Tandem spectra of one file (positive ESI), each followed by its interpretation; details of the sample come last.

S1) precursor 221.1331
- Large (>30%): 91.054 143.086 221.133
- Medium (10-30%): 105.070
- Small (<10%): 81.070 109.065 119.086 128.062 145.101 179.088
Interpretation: Composition C17H17+; not identified further. Confidence 0.99. It comes off at 426 s.
Annotated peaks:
  m/z 221.133 C17H17+ precursor
  m/z 145.101 C11H13+ loss of C6H4
  m/z 143.086 C11H11+ loss of C6H6
  m/z 119.086 C9H11+ loss of C8H6
  m/z 105.070 C8H9+ loss of C9H8
  m/z 91.054 C7H7+ loss of C10H10
  m/z 81.070 C6H9+ loss of C11H8

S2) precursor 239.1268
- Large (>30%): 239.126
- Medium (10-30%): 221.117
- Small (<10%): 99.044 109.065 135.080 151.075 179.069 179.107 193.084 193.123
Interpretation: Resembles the [M+H-H2O]+ spectrum of artemisinin (CC1CCC2C(C)C(=O)OC3OC4(C)CCC1C32OO4, m/z 265.1434); the precursor differs by -C2H2. Ion formula C13H19O4+. The scaffold is a hypothesis. It comes off at 110 s.
Annotated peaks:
  m/z 239.126 C13H19O4+ precursor
  m/z 221.117 C13H17O3+ loss of H2O
  m/z 193.123 C12H17O2+ loss of CH2O2
  m/z 179.107 C11H15O2+ loss of C2H4O2
  m/z 151.075 C9H11O2+ loss of C4H8O2
  m/z 109.065 C7H9O+ loss of C6H10O3
  m/z 99.044 C5H7O2+ loss of C8H12O2

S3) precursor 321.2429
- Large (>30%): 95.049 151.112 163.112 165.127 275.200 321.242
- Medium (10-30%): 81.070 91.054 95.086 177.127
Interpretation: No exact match. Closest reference: 8-[3-oxo-2-[(E)-pent-2-enyl]cyclopenten-1-yl]octanoic acid, CCC=CCC1=C(CCCCCCCC(=O)O)CCC1=O ([M+H]+ 293.2111), shifted by +28.0313 (+C2H4). Formula C20H32O3, [M+H]+. Treat the relationship as a lead only. It comes off at 471 s.
Annotated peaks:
  m/z 321.242 C20H33O3+ precursor
  m/z 275.200 C18H27O2+ loss of C2H6O
  m/z 177.127 C12H17O+ loss of C8H16O2
  m/z 165.127 C11H17O+ loss of C9H16O2
  m/z 163.112 C11H15O+ loss of C9H18O2
  m/z 151.112 C10H15O+ loss of C10H18O2
  m/z 95.086 C7H11+
  m/z 95.049 C6H7O+
  m/z 91.054 C7H7+
  m/z 81.070 C6H9+

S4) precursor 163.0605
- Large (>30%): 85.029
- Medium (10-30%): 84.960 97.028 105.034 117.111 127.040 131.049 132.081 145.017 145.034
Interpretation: Composition C6H11O5+; not identified further. Confidence 1.00. It comes off at 22 s.
Annotated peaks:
  m/z 127.040 C6H7O3+ loss of 2 H2O
  m/z 97.028 C5H5O2+ loss of CH6O3
  m/z 85.029 C4H5O2+ loss of C2H6O3

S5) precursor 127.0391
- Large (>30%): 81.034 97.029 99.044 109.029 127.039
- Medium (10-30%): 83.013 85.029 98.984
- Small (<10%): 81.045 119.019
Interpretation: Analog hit: 3,4-dihydroxyphenylglycol | OCC(O)c1ccc(O)c(O)c1 | [M+H-H2O]+ | delta -26.0157 | -C2H2. That gives C6H7O3+. Treat the relationship as a lead only. Possibly an in-source product of S4. It comes off at 21 s.
Annotated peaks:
  m/z 127.039 C6H7O3+ precursor
  m/z 109.029 C6H5O2+ loss of H2O
  m/z 99.044 C5H7O2+ loss of CO
  m/z 97.029 C5H5O2+ loss of CH2O
  m/z 85.029 C4H5O2+ loss of C2H2O
  m/z 83.013 C4H3O2+ loss of C2H4O
  m/z 81.034 C5H5O+ loss of CH2O2

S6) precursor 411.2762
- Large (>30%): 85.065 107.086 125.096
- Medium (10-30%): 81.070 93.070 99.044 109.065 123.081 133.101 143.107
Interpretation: Tentative composition C23H39O6+. Another ion of the same compound would help confirm this. Confidence 0.76. It comes off at 241 s.
Annotated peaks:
  m/z 143.107 C8H15O2+
  m/z 109.065 C7H9O+
  m/z 107.086 C8H11+
  m/z 99.044 C5H7O2+
  m/z 93.070 C7H9+
  m/z 85.065 C5H9O+
  m/z 81.070 C6H9+

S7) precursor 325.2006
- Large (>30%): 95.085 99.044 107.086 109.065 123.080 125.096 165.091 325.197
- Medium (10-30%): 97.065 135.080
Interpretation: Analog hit: 3-[4-methyl-1-(2-methylpropanoyl)-3-oxocyclohexyl]butanoic acid | CC(C)C(=O)C1(C(C)CC(=O)O)CCC(C)C(=O)C1 | [M+H]+ | delta +56.0262 | +C3H4O. So [M+H]+ of C18H28O5. The formula is firmer than the structure. It comes off at 253 s.
Annotated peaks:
  m/z 165.091 C10H13O2+ loss of C8H16O3
  m/z 109.065 C7H9O+
  m/z 107.086 C8H11+
  m/z 99.044 C5H7O2+
  m/z 97.065 C6H9O+
  m/z 95.085 C7H11+

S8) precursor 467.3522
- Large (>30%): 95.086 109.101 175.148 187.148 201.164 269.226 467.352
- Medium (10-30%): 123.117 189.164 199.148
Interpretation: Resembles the [M+H-H2O]+ spectrum of a known compound (CC(=CCCC(C)C1CCC2(C)C3=CCC4C(C)(C)C(=O)CCC4(C)C3CCC12C)C(=O)O, m/z 437.3414); the precursor differs by +CH2O. That gives C31H47O3+. The link is tentative. It comes off at 472 s.
Annotated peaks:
  m/z 467.352 C31H47O3+ precursor
  m/z 201.164 C15H21+
  m/z 189.164 C14H21+
  m/z 187.148 C14H19+
  m/z 175.148 C13H19+
  m/z 123.117 C9H15+
  m/z 109.101 C8H13+
  m/z 95.086 C7H11+

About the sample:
MS platform: Q Exactive
Run type: blank
Dataset: Homechem LCMS data
Accession: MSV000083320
